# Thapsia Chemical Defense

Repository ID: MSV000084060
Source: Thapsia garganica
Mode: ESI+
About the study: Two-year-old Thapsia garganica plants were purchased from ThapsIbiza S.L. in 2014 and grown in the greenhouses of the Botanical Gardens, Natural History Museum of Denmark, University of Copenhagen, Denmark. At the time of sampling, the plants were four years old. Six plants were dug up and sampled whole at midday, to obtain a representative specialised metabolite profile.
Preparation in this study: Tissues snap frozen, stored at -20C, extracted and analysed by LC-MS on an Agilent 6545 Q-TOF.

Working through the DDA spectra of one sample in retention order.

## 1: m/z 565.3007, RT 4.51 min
189.0908	100	C12H13O2+
231.1013	98	C14H15O3+
277.1065	77	C15H17O5+
143.0853	72	C11H11+
217.0857	72	C13H13O3+
123.1167	69	C9H15+
161.0960	68	C11H13O+
160.0881	38	C11H12O+•
205.0858	34	C12H13O3+
251.0907	33	C13H15O5+
199.0750	32	C13H11O2+
259.0967	28	C15H15O4+
215.1067	27	C14H15O2+
213.0905	24	C14H13O2+
Assignment: Likely formula C30H44O10 ([M+H]+, ion C30H45O10+).
Ranked candidates for C30H44O10 [M+H]+: CC=C(C)C(=O)OC1C(C)=C2C(C1OC(=O)CCCCCCC)C(C)(OC(C)=O)CC(O)C1(O)C(C)C(=O)OC21: 0.20 | other: 0.80

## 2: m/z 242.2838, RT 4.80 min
242.2834	100	C16H36N+ (precursor)
57.0697	21	C4H9+ loss of C12H27N
60.0441	13
85.1015	8	C6H13+ loss of C10H23N
43.0541	6	C3H7+ loss of C13H29N
57.0845	3
90.0994	1
60.0713	1
71.0873	1
Assignment: The ion is C16H36N+. Class: Organonitrogen compounds.

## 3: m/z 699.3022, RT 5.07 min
699.3009	100	C38H43N4O9+ (precursor)
635.2482	13	C36H35N4O7+ loss of C2H8O2
667.2726	11	C37H39N4O8+ loss of CH4O
155.0698	2	C8H11O3+
533.2145	2
636.2563	2
636.1290	1
631.2450	1
608.2569	1	C32H38N3O9+ loss of C6H5N
575.2241	1	C33H35O9+ loss of C5H8N4
187.2219	1
695.7061	1
695.1344	1
694.9585	1
Assignment: Likely formula C38H42N4O9 ([M+H]+, ion C38H43N4O9+).
Ranked candidates for C38H42N4O9 [M+H]+: COC(=O)CCC1=C(CC(=O)OC)c2cc3[nH]c(cc4nc(cc5[nH]c(cc1n2)c(CCC(=O)OC)c5CC(=O)OC)C(C)(C)C4=O)c(C)c3C: 0.10 | COC(=O)CCC1=C(CC(=O)OC)c2cc3[nH]c(cc4nc(cc5[nH]c(cc1n2)c(CCC(=O)OC)c5CC(=O)OC)C(=O)C4(C)C)c(C)c3C: 0.08 | CCc1c(C)c2cc3[nH]c(cc4nc(c(C(C(=O)OC)C(=O)OC)c5nc(cc1[nH]2)C(C)=C5C(=O)OC)C(CCC(=O)OC)C4C)c(C)c3C=O (in silico): 0.04 | other: 0.78

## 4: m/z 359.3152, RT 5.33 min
71.0850	100	C5H11+
57.0691	78	C4H9+
85.1002	59	C6H13+
81.0699	28	C6H9+
83.0846	20	C6H11+
109.1016	18	C8H13+
43.0540	15
95.0854	14	C7H11+
123.1168	12	C9H15+
69.0692	10	C5H9+
341.3061	10	C21H41O3+ loss of H2O
55.0530	10	C4H7+
97.0990	10
111.1150	9
Assignment: [M+H]+ of MG 18:0, C21H42O4; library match, given at the level the spectrum supports. Branching and the place of the chain on the backbone are not determined.

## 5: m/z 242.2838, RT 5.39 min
43.0539	100	C3H7+ loss of C13H29N
57.0697	77	C4H9+ loss of C12H27N
55.0533	22	C4H7+ loss of C12H29N
71.0851	20	C5H11+ loss of C11H25N
242.2850	18	C16H36N+ (precursor)
46.0646	17	C2H8N+ loss of C14H28
41.0366	6
Assignment: The ion is C16H36N+.

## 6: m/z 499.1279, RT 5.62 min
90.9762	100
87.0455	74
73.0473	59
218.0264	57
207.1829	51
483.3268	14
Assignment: Unassigned.

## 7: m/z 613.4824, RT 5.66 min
81.0694	100	C6H9+
95.0847	97	C7H11+
109.1004	77	C8H13+
121.1010	66	C9H13+
107.0850	55	C8H11+
69.0694	47	C5H9+
159.1169	47	C12H15+
93.0692	47	C7H9+
145.1018	46	C11H13+
133.1002	45	C10H13+
173.1317	42	C13H17+
55.0536	36	C4H7+
147.1165	35	C11H15+
215.1782	27	C16H23+
Assignment: The ion is C39H65O5+.

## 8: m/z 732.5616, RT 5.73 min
60.0439	100	C2H6NO+
280.2629	98	C18H34NO+
262.2527	83	C18H32N+
552.4984	81	C34H66NO4+ loss of C6H12O6
298.2739	48	C18H36NO2+
534.4881	33	C34H64NO3+ loss of C6H14O7
263.2380	26	C18H31O+
272.2585	25	C16H34NO2+
245.2261	18	C18H29+
133.1011	14	C10H13+
90.0550	12	C3H8NO2+
95.0848	10	C7H11+
314.2697	8	C18H36NO3+
121.0999	8	C9H13+
Assignment: Likely formula C40H77NO10 ([M+H]+, ion C40H78NO10+).

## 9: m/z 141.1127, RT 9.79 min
141.1127	100	C6H13N4+ (precursor)
112.0863	32	C5H10N3+ loss of CH3N
85.0755	15	C4H9N2+ loss of C2H4N2
58.0641	10	C3H8N+ loss of C3H5N3
44.0489	8	C2H6N+ loss of C4H7N3
98.0704	7	C4H8N3+ loss of C2H5N
71.0590	6	C3H7N2+ loss of C3H6N2
42.0328	6	C2H4N+ loss of C4H9N3
97.9683	2
97.0812	1
112.1411	1
Assignment: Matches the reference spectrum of Methenamine. Formula C6H12N4, ion [M+H]+, structure C1N2CN3CN1CN(C2)C3.
